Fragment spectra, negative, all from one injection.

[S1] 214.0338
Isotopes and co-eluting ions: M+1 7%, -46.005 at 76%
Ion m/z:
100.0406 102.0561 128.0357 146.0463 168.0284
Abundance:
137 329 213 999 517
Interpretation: Ion formula C6H9NNaO6-; adduct and structure open. Another ion of the same compound would help confirm this. Observed at 1017 s. CE 37.
Fragment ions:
- 100.0406 C4H6NO2-
- 102.0561 C4H8NO2-
- 128.0357 C5H6NO3-
- 146.0463 C5H8NO4-
- 168.0284 C5H7NNaO4-

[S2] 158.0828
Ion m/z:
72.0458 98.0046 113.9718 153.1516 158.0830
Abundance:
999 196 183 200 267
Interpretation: Ion C7H12NO3-, likely [M-H]- of C7H13NO3; structure open. Observed at 759 s. CE 37.
Fragment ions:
- 72.0458 C3H6NO-
- 158.0830 C7H12NO3- (precursor)

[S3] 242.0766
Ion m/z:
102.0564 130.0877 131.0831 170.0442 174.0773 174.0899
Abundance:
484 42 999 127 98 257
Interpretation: Ion C7H13N3NaO5-, likely [M-H+HCOONa]- of C6H13N3O3; structure open. Another ion of the same compound would help confirm this. Observed at 692 s. CE 37.
Fragment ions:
- 102.0564 C4H8NO2-
- 130.0877 C6H12NO2-
- 131.0831 C5H11N2O2-
- 170.0442 C5H9NNaO4-
- 174.0773 C7H12NO4-
- 174.0899 C6H12N3O3-

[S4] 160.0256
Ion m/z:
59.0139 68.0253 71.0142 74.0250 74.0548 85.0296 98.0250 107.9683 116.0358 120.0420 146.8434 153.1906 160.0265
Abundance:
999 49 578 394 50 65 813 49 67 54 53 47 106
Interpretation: Ion C5H6NO5-, likely [M-H]- of C5H7NO5; structure open. Observed at 1058 s. CE 37.
Fragment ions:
- 59.0139 C2H3O2-
- 71.0142 C3H3O2-
- 74.0250 C2H4NO2-
- 85.0296 C4H5O2-
- 98.0250 C4H4NO2-
- 116.0358 C4H6NO3-
- 160.0265 C5H6NO5- (precursor)
Ranked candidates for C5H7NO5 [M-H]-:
- 0.21 2-nitrosopentanedioic acid, O=NC(CCC(=O)O)C(=O)O
- 0.79 not listed

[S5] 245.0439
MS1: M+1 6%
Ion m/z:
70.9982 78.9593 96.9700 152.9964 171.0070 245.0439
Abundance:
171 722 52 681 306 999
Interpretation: Ion formula C6H14O8P-; adduct and structure open. Observed at 670 s. CE 37.
Fragment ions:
- 78.9593 O3P-
- 96.9700 H2O4P-
- 152.9964 C3H6O5P-
- 171.0070 C3H8O6P-
- 245.0439 C6H14O8P- (precursor)

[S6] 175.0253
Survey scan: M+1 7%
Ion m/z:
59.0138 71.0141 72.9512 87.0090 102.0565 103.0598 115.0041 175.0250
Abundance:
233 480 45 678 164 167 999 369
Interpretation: Ion formula C6H7O6-; adduct and structure open. Observed at 610 s. CE 37.
Fragment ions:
- 59.0138 C2H3O2-
- 71.0141 C3H3O2-
- 87.0090 C3H3O3-
- 115.0041 C4H3O4-
- 175.0250 C6H7O6- (precursor)

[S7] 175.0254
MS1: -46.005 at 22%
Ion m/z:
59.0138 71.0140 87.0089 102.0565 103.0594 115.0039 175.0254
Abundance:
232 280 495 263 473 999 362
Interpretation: Ion formula C6H7O6-; adduct and structure open. Observed at 586 s. CE 37.
Fragment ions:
- 59.0138 C2H3O2-
- 71.0140 C3H3O2-
- 87.0089 C3H3O3-
- 115.0039 C4H3O4-
- 175.0254 C6H7O6- (precursor)

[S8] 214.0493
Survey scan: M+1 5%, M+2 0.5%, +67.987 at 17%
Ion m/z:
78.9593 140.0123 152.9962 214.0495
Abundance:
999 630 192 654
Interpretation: Ion formula C5H13NO6P-; adduct and structure open. Likely class: Glycerophospholipids. Observed at 625 s. CE 37.
Fragment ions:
- 78.9593 O3P-
- 140.0123 C2H7NO4P-
- 152.9962 C3H6O5P-
- 214.0495 C5H13NO6P- (precursor)

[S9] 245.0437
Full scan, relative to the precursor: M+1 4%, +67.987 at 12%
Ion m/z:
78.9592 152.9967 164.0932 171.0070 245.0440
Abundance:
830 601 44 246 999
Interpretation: Ion formula C6H14O8P-; adduct and structure open. Observed at 645 s. CE 37.
Fragment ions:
- 78.9592 O3P-
- 152.9967 C3H6O5P-
- 171.0070 C3H8O6P-
- 245.0440 C6H14O8P- (precursor)

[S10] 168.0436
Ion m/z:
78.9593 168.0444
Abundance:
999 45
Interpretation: Ion C4H11NO4P-, likely [M-H]- of C4H12NO4P; structure open. Observed at 985 s. CE 37.
Fragment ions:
- 78.9593 O3P-
- 168.0444 C4H11NO4P- (precursor)
Ranked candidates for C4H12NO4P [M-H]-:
- 0.35 Demanyl phosphate, CN(C)CCOP(=O)(O)O
- 0.04 (2-amino-2-methylpropyl) dihydrogen phosphate, CC(C)(N)COP(=O)(O)O
- 0.03 2-aminoethyl ethyl hydrogen phosphate, CCOP(=O)(O)OCCN (in silico)
- 0.58 not listed

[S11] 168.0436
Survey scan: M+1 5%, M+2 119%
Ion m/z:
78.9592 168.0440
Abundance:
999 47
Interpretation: Ion C4H11NO4P-, likely [M-H]- of C4H12NO4P; structure open. Observed at 960 s. CE 37.
Fragment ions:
- 78.9592 O3P-
- 168.0440 C4H11NO4P- (precursor)
Ranked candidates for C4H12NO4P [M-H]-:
- 0.37 Demanyl phosphate, CN(C)CCOP(=O)(O)O
- 0.04 (2-amino-2-methylpropyl) dihydrogen phosphate, CC(C)(N)COP(=O)(O)O
- 0.59 not listed

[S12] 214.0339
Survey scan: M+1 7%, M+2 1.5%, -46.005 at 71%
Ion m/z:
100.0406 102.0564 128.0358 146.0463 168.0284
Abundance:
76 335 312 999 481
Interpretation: Ion formula C6H9NNaO6-; adduct and structure open. Another ion of the same compound would help confirm this. Observed at 1041 s. CE 37.
Fragment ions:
- 100.0406 C4H6NO2-
- 102.0564 C4H8NO2-
- 128.0358 C5H6NO3-
- 146.0463 C5H8NO4-
- 168.0284 C5H7NNaO4-

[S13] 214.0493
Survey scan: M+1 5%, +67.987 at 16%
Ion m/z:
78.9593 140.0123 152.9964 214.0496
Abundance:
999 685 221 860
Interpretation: Ion formula C5H13NO6P-; adduct and structure open. Likely class: Glycerophospholipids. Observed at 601 s. CE 37.
Fragment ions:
- 78.9593 O3P-
- 140.0123 C2H7NO4P-
- 152.9964 C3H6O5P-
- 214.0496 C5H13NO6P- (precursor)

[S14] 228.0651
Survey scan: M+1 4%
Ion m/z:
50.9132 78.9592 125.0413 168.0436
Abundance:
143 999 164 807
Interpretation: Ion formula C6H15NO6P-; adduct and structure open. Observed at 976 s. CE 37.
Fragment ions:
- 78.9592 O3P-
- 168.0436 C4H11NO4P-

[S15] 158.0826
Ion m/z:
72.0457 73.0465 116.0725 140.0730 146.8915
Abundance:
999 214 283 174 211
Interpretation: Ion C7H12NO3-, likely [M-H]- of C7H13NO3; structure open. Observed at 833 s. CE 37.
Fragment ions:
- 72.0457 C3H6NO-
- 116.0725 C5H10NO2-
- 140.0730 C7H10NO2-

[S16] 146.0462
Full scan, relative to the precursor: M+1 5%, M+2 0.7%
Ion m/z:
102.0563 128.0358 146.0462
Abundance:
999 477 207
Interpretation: Ion C5H8NO4-, likely [M-H]- of C5H9NO4; structure open. Observed at 1038 s. CE 37.
Fragment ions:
- 102.0563 C4H8NO2-
- 128.0358 C5H6NO3-
- 146.0462 C5H8NO4- (precursor)
Ranked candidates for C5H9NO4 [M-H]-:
- 0.21 glutamic acid, NC(CCC(=O)O)C(=O)O
- 0.06 threo-beta-Methylaspartic acid, CC(C(=O)O)C(N)C(=O)O
- 0.03 3-Aminopentanedioic acid, NC(CC(=O)O)CC(=O)O
- 0.70 not listed

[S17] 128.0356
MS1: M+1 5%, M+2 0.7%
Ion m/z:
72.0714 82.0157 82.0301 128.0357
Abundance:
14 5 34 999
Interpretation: Ion formula C5H6NO3-; adduct and structure open. Observed at 1044 s. CE 37.
Fragment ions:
- 82.0301 C4H4NO-
- 128.0357 C5H6NO3- (precursor)

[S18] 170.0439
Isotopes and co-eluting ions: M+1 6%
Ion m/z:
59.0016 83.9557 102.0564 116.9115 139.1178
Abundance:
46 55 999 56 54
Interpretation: No confident match or formula. Observed at 591 s. CE 37.

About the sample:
Sample origin: Mus musculus
Mass spectrometer: Thermo Q Exactive Plus Orbitrap
Genotype: wild type
Time: 60 min after glutamine
Treatment: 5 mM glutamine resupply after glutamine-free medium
Material: primary hepatocytes
This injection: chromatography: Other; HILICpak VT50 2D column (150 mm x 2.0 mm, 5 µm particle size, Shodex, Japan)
Dataset: GLS2KO vs WT mouse hepatocytes
